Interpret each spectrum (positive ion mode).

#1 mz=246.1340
72.0812=5 (C4H10N+)
84.0446=5 (C4H6NO+)
84.0810=17 (C5H10N+)
85.0287=6 (C4H5O2+)
86.0967=31 (C5H12N+)
87.0317=22
98.0967=14 (C6H12N+)
114.0552=9 (C5H8NO2+)
131.0579=24
182.1179=24 (C10H16NO2+)
200.1284=100 (C10H18NO3+)
218.1392=17 (C10H20NO4+)
228.1233=49 (C11H18NO4+)
246.1339=74 (C11H20NO5+ (precursor))
Annotation?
Composition C11H20NO5+; not identified further. Likely class: Carboxylic acids and derivatives. Estimated probability 1.00. Retention time: 142 s.

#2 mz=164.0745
87.0265=15 (C4H7S+)
88.0395=13 (C3H6NO2+)
102.0551=6 (C4H8NO2+)
104.0530=100 (C4H10NS+)
116.0708=21 (C5H10NO2+)
136.0759=7
147.0476=40 (C6H11O2S+)
164.0710=23
Identity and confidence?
Composition C6H14NO2S+; not identified further. Likely class: Carboxylic acids and derivatives. Estimated probability 1.00. Retention time: 139 s.

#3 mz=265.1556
72.0811=11 (C4H10N+)
88.0395=13
89.1075=10 (C4H13N2+)
104.0530=13
117.0337=9 (C8H5O+)
133.0320=10
145.0286=47 (C9H5O2+)
150.0586=21
159.0589=6
171.0767=9
177.0549=100 (C10H9O3+)
219.0806=5
248.1284=5 (C14H18NO3+)
265.1549=14 (C14H21N2O3+ (precursor))
Identity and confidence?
Tentative: Feruloylputrescine (C14H20N2O3, [M+H]+), COc1cc(C=CC(=O)NCCCCN)ccc1O, or a close isomer. Belongs to Phenylpropanoids and polyketides / Cinnamic acids and derivatives. Retention time: 146 s.

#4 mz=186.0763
84.0446=23 (C4H6NO+)
85.0286=69 (C4H5O2+)
86.0967=6 (C5H12N+)
98.0602=7 (C5H8NO+)
112.0757=6 (C6H10NO+)
114.0551=100 (C5H8NO2+)
126.0551=31 (C6H8NO2+)
127.0392=7 (C6H7O3+)
138.0551=8 (C7H8NO2+)
140.0707=11 (C7H10NO2+)
140.1070=5
144.0657=9 (C6H10NO3+)
168.0649=5 (C8H10NO3+)
186.0762=55 (C8H12NO4+ (precursor))
What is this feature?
Composition C8H12NO4+; not identified further. Estimated probability 1.00. Retention time: 137 s.

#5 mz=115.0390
70.0655=4
85.0286=3 (C4H5O2+)
87.0079=16 (C3H3O3+)
87.0443=84 (C4H7O2+)
97.0286=8 (C5H5O2+)
115.0392=100 (C5H7O3+ (precursor))
Which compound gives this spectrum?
Composition C5H7O3+; not identified further. Estimated probability 1.00. Retention time: 142 s.

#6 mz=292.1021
84.0446=41 (C4H6NO+)
85.0286=7 (C4H5O2+)
97.0286=26 (C5H5O2+)
98.0602=15 (C5H8NO+)
109.0285=4 (C6H5O2+)
114.0551=6 (C5H8NO2+)
126.0552=42 (C6H8NO2+)
130.0501=100 (C5H8NO3+)
142.0501=5 (C6H8NO3+)
172.0608=35 (C7H10NO4+)
196.0608=7 (C9H10NO4+)
226.0714=6 (C10H12NO5+)
238.0715=9 (C11H12NO5+)
256.0817=6 (C11H14NO6+)
Which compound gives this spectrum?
Composition C11H18NO8+; not identified further. Estimated probability 0.96. Retention time: 138 s.

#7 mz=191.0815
119.0017=8
134.0603=9 (C8H8NO+)
146.0602=17 (C9H8NO+)
146.9966=10
162.0552=100 (C9H8NO2+)
162.9916=7
165.0073=9
173.0713=22 (C10H9N2O+)
174.0553=23 (C10H8NO2+)
191.0826=16 (C10H11N2O2+ (precursor))
Annotation?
Composition C10H11N2O2+; not identified further. Estimated probability 1.00. Retention time: 146 s.

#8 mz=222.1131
91.0544=41 (C7H7+)
107.0493=6 (C7H7O+)
118.0415=12 (C8H6O+•)
119.0493=69 (C8H7O+)
135.0443=38 (C8H7O2+)
163.0393=16 (C9H7O3+)
178.1229=51 (C11H16NO+)
222.1130=100 (C12H16NO3+ (precursor))
What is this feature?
Composition C12H16NO3+; not identified further. Estimated probability 1.00. Retention time: 142 s.

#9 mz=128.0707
80.0498=6 (C5H6N+)
82.0371=5
82.0654=81 (C5H8N+)
83.0493=4 (C5H7O+)
100.0474=5
100.0758=17 (C5H10NO+)
110.0319=8
110.0602=20 (C6H8NO+)
128.0708=100 (C6H10NO2+ (precursor))
Annotation?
Composition C6H10NO2+; not identified further. Estimated probability 1.00. Retention time: 144 s.

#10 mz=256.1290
83.0606=10 (C4H7N2+)
86.0602=7 (C4H8NO+)
97.0286=15 (C5H5O2+)
97.0762=8 (C5H9N2+)
114.0552=36 (C5H8NO2+)
127.0503=11 (C5H7N2O2+)
127.0868=8 (C6H11N2O+)
155.0818=100 (C7H11N2O2+)
256.1302=28 (C11H18N3O4+ (precursor))
What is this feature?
Composition C11H18N3O4+; not identified further. Likely class: Carboxylic acids and derivatives. Estimated probability 0.96. Retention time: 143 s.

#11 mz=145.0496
71.0495=28 (C4H7O+)
81.0337=10 (C5H5O+)
85.0286=9 (C4H5O2+)
99.0442=100 (C5H7O2+)
127.0391=21 (C6H7O3+)
145.0497=15 (C6H9O4+ (precursor))
Identity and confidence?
Composition C6H9O4+; not identified further. Estimated probability 1.00. Retention time: 141 s.

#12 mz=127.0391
71.0495=16 (C4H7O+)
81.0337=32 (C5H5O+)
85.0286=4 (C4H5O2+)
97.0286=2 (C5H5O2+)
99.0442=34 (C5H7O2+)
109.0286=45 (C6H5O2+)
127.0392=100 (C6H7O3+ (precursor))
What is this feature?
Composition C6H7O3+; not identified further. Estimated probability 1.00. Retention time: 147 s.

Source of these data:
Organism: Solanum lycopersicum
Instrument: Q Exactive
This injection: method: Scherzo column, positive ESI, Q Exactive; extract: methanol-water (1:1); material: Placenta
Data set: Tomato Endophyte Positive Mode
MassIVE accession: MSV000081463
